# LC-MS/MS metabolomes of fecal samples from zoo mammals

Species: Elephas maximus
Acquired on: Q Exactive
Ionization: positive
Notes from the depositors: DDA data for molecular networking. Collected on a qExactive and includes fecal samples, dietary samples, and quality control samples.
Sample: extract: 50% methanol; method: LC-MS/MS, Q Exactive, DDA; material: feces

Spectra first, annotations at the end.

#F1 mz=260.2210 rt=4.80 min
(260.222 1000) (C14H30NO3+ precursor)
(116.071 522) (C5H10NO2+)
(102.055 205) (C4H8NO2+)
(242.211 41) (C14H28NO2+)
(57.070 18)
(103.063 18)
(73.028 16)
(120.066 13)
(85.101 12)
#F2 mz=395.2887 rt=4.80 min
(70.065 1000) (C4H8N+)
(87.092 545) (C4H11N2+)
(359.269 366) (C22H35N2O2+)
(330.242 342) (C21H32NO2+)
(377.279 177) (C22H37N2O3+)
(88.076 161) (C4H10NO+)
(245.190 138) (C17H25O+)
(360.253 97) (C22H34NO3+)
(273.185 89)
(227.179 62)
(151.075 57) (C9H11O2+)
(175.076 55) (C11H11O2+)
(255.174 52)
(109.101 51) (C8H13+)
(67.054 49) (C5H7+)
(247.205 45) (C17H27O+)
(81.070 44) (C6H9+)
(58.065 43) (C3H8N+)
(180.102 42) (C10H14NO2+)
(147.080 39)
(163.075 37)
(123.117 37)
#F3 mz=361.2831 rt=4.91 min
(72.081 1000) (C4H10N+)
(344.258 986) (C22H34NO2+)
(361.285 343) (C22H37N2O2+ precursor)
(245.190 338) (C17H25O+)
(273.184 304) (C18H25O2+)
(123.117 196) (C9H15+)
(255.174 188)
(227.180 187) (C17H23+)
(81.070 187) (C6H9+)
(175.075 182) (C11H11O2+)
(67.054 180) (C5H7+)
(109.101 166) (C8H13+)
(147.080 166) (C10H11O+)
(151.075 144) (C9H11O2+)
(203.107 142) (C13H15O2+)
(163.076 141) (C10H11O2+)
(290.211 131) (C18H28NO2+)
(95.086 125) (C7H11+)
(70.065 70) (C4H8N+)
(69.070 68) (C5H9+)
(175.112 62) (C12H15O+)
(206.118 60) (C12H16NO2+)
#F4 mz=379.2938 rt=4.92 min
(344.258 1000) (C22H34NO2+)
(361.284 804) (C22H37N2O2+)
(72.081 678) (C4H10N+)
(245.190 269) (C17H25O+)
(273.185 268)
(290.211 179) (C18H28NO2+)
(175.075 164) (C11H11O2+)
(255.174 138)
(151.075 121) (C9H11O2+)
(147.080 113) (C10H11O+)
(163.076 105) (C10H11O2+)
(227.179 92)
(123.117 87) (C9H15+)
(81.070 81) (C6H9+)
(203.106 75) (C13H15O2+)
(379.290 70)
(67.054 66) (C5H7+)
(109.101 62) (C8H13+)
(175.112 61) (C12H15O+)
(194.118 58) (C11H16NO2+)
(206.118 50) (C12H16NO2+)
(69.070 50) (C5H9+)
#F5 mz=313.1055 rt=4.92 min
(253.086 1000) (C16H13O3+)
(295.096 251) (C18H15O4+)
(217.049 199) (C12H9O4+)
(267.101 96) (C17H15O3+)
(199.039 73) (C12H7O3+)
(84.960 28)
(235.060 24)
#F6 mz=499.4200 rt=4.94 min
(482.395 1000) (C27H52N3O4+)
(214.191 302) (C11H24N3O+)
(464.384 163) (C27H50N3O3+)
(439.389 143) (C26H51N2O3+)
(456.416 94) (C26H54N3O3+)
(499.422 93) (C27H55N4O4+ precursor)
(100.112 70) (C6H14N+)
(385.341 68)
(183.149 49) (C10H19N2O+)
(72.081 28)
#F7 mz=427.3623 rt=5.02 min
(427.363 1000) (C23H47N4O3+ precursor)
(340.284 223) (C20H38NO3+)
(364.295 129) (C21H38N3O2+)
(115.087 80) (C5H11N2O+)
(143.118 67) (C7H15N2O+)
(410.337 56) (C23H44N3O3+)
(382.306 45) (C21H40N3O3+)
(72.081 31) (C4H10N+)
(357.309 24)
(114.102 21) (C5H12N3+)
(339.299 20)
(232.205 10) (C16H26N+)
(322.275 10) (C20H36NO2+)
(97.076 10) (C5H9N2+)
(98.060 8)
(321.288 8)
(268.226 7)
(217.049 7)
(59.049 6)
(417.347 5)
#F8 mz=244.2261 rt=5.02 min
(184.206 1000) (C12H26N+)
(87.044 761) (C4H7O2+)
(244.227 656) (C14H30NO2+ precursor)
(226.216 361) (C14H28NO+)
(226.181 144)
(125.096 133) (C8H13O+)
(203.061 130)
(186.009 127)
(202.216 107) (C12H28NO+)
(97.101 67) (C7H13+)
(135.117 67)
(221.070 60)
(204.019 60)
(189.113 60)
(180.983 55)
(69.070 46) (C5H9+)
(84.960 40)
(222.029 38)
(109.101 38)
(57.070 33)
(62.060 29)
(65.009 27)
#F9 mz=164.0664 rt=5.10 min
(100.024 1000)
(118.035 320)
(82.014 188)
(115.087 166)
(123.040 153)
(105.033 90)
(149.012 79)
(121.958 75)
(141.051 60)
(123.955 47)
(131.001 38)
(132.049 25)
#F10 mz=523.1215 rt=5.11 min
(523.123 1000) (C27H23O11+ precursor)
(315.086 860) (C17H15O6+)
(462.093 419) (C25H18O9+•)
(477.121 358)
(153.018 243) (C7H5O4+)
(177.018 227) (C9H5O4+)
(329.066 172) (C17H13O7+)
(417.098 172)
(331.081 168) (C17H15O7+)
(137.060 98) (C8H9O2+)
(181.049 95) (C9H9O4+)
(418.102 86)
(313.069 71)
(449.123 70) (C25H21O8+)
(133.028 68) (C8H5O2+)
(446.099 54)
(119.087 38)
(66.975 37)
#F11 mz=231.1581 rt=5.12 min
(149.132 1000) (C11H17+)
(167.143 430) (C11H19O+)
(231.158 307) (C12H23O4+ precursor)
(83.086 259) (C6H11+)
(81.070 189) (C6H9+)
(159.117 172) (C12H15+)
(69.070 163) (C5H9+)
(93.070 153) (C7H9+)
(111.080 151) (C7H11O+)
(97.065 143) (C6H9O+)
(121.101 125) (C9H13+)
(95.085 124) (C7H11+)
(107.086 123) (C8H11+)
(67.054 98) (C5H7+)
(109.101 87) (C8H13+)
(177.127 80) (C12H17O+)
(135.117 79) (C10H15+)
(57.070 68) (C4H9+)
(105.963 64)
(195.138 59) (C12H19O2+)
(125.096 59) (C8H13O+)
(149.953 57)
#F12 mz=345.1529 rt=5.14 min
(155.070 1000) (C8H11O3+)
(173.081 793) (C8H13O4+)
(217.107 303) (C10H17O5+)
(111.044 157) (C6H7O2+)
(345.152 146) (C16H25O8+ precursor)
(129.055 50) (C6H9O3+)
(83.049 46) (C5H7O+)
(289.149 41)
(55.055 39)
(83.085 34)
(101.060 32)
(127.075 29)
(271.138 25)
(199.097 22)
(137.060 20)

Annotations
F1 (260.2210): Likely formula C14H29NO3 ([M+H]+, ion C14H30NO3+).
F2 (395.2887): Likely formula C22H38N2O4 ([M+H]+, ion C22H39N2O4+).
F3 (361.2831): Ion formula C22H37N2O2+; adduct and structure open. Co-elutes with F4, which gives this ion as a fragment: possibly formed in the source.
F4 (379.2938): Likely formula C22H38N2O3 ([M+H]+, ion C22H39N2O3+).
F5 (313.1055): Ion formula C18H17O5+; adduct and structure open.
F6 (499.4200): Likely formula C27H54N4O4 ([M+H]+, ion C27H55N4O4+).
Chance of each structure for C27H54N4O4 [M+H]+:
NC(=O)NCCCCNCCCCCCNC(=O)CCCCCCCCCCCCCCC(=O)O (in silico), p=0.21
not listed, p=0.79
F7 (427.3623): Best ion formula, uncertain: C23H47N4O3+.
F8 (244.2261): Likely formula C14H29NO2 ([M+H]+, ion C14H30NO2+).
F9 (164.0664): Not annotated.
F10 (523.1215): Likely formula C27H22O11 ([M+H]+, ion C27H23O11+).
F11 (231.1581): [M+H]+, C12H22O4, OC(=O)CCCCCCCCCCC(=O)O, Dodecanedioic acid [level 2] Shorthand FA 12:1;O2. Chain isomers are possible.
F12 (345.1529): Ion formula C16H25O8+; adduct and structure open.
